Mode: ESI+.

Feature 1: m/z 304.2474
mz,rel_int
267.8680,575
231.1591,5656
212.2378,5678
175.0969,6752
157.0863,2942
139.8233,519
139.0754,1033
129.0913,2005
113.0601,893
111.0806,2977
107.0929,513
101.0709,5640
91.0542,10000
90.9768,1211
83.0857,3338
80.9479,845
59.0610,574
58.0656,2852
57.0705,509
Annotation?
Ion formula C16H34NO4+; adduct and structure open. Class: Fatty Acyls. Confidence 0.98. Retention 5.0 min.
Peak formulas, by exact mass: m/z 57.0705 C4H9+ | m/z 83.0857 C6H11+ | m/z 91.0542 C7H7+ | m/z 111.0806 C7H11O+ | m/z 113.0601 C6H9O2+ | m/z 129.0913 C7H13O2+ | m/z 139.0754 C8H11O2+ | m/z 157.0863 C8H13O3+ | m/z 175.0969 C8H15O4+ | m/z 212.2378 C14H30N+ | m/z 231.1591 C12H23O4+

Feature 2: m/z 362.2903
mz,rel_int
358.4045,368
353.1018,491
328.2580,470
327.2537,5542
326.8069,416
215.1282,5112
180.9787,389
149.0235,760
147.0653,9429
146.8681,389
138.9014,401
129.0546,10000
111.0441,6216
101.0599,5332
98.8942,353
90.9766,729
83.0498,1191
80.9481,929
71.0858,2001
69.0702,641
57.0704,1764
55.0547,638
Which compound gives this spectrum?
Ion C19H40NO5+, likely [M+NH4]+ of C19H36O5; structure open. Class: Fatty Acyls. Confidence 0.99. Retention 4.8 min.
Peak formulas, by exact mass: m/z 55.0547 C4H7+ | m/z 57.0704 C4H9+ | m/z 69.0702 C5H9+ | m/z 71.0858 C5H11+ | m/z 83.0498 C5H7O+ | m/z 101.0599 C5H9O2+ | m/z 111.0441 C6H7O2+ | m/z 129.0546 C6H9O3+ | m/z 147.0653 C6H11O4+ | m/z 327.2537 C19H35O4+

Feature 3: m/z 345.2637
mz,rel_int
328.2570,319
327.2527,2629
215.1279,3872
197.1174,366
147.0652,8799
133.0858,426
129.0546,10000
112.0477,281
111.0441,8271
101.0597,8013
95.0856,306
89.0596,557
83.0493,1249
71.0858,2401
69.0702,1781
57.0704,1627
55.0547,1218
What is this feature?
Ion C19H37O5+, likely [M+H]+ of C19H36O5; structure open. Class: Fatty Acyls. Confidence 0.96. Retention 4.8 min.
Peak formulas, by exact mass: m/z 55.0547 C4H7+ | m/z 57.0704 C4H9+ | m/z 69.0702 C5H9+ | m/z 71.0858 C5H11+ | m/z 83.0493 C5H7O+ | m/z 101.0597 C5H9O2+ | m/z 111.0441 C6H7O2+ | m/z 129.0546 C6H9O3+ | m/z 147.0652 C6H11O4+ | m/z 215.1279 C11H19O4+ | m/z 327.2527 C19H35O4+

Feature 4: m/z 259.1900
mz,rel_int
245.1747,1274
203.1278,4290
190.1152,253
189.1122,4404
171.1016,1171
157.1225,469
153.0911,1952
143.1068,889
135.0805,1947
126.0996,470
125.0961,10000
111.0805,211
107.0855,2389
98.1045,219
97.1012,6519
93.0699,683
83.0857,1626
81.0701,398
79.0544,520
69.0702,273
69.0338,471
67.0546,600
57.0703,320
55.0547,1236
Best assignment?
Ion C14H27O4+, likely [M+H]+ of C14H26O4; structure open. Class: Fatty Acyls. Confidence 0.90. Retention 4.5 min.
Peak formulas, by exact mass: m/z 55.0547 C4H7+ | m/z 67.0546 C5H7+ | m/z 69.0338 C4H5O+ | m/z 79.0544 C6H7+ | m/z 83.0857 C6H11+ | m/z 93.0699 C7H9+ | m/z 97.1012 C7H13+ | m/z 107.0855 C8H11+ | m/z 125.0961 C8H13O+ | m/z 135.0805 C9H11O+ | m/z 143.1068 C8H15O2+ | m/z 157.1225 C9H17O2+ | m/z 171.1016 C9H15O3+ | m/z 189.1122 C9H17O4+ | m/z 203.1278 C10H19O4+ | m/z 245.1747 C13H25O4+
Ranked candidates for C14H26O4 [M+H]+: 0.33 9-(3-methylbutoxy)-9-oxononanoic acid, CC(C)CCOC(=O)CCCCCCCC(=O)O | 0.14 9-oxo-9-pentoxynonanoic acid, CCCCCOC(=O)CCCCCCCC(=O)O | 0.04 8-hexanoyloxyoctanoic acid, CCCCCC(=O)OCCCCCCCC(=O)O (in silico) | 0.49 something else

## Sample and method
Source given for the study: environmental samples
Mass spectrometer: Q Exactive
Preparation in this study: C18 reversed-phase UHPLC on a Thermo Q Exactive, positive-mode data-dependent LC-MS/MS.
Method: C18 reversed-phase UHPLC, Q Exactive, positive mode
Title: EMP 500 Metabolomics
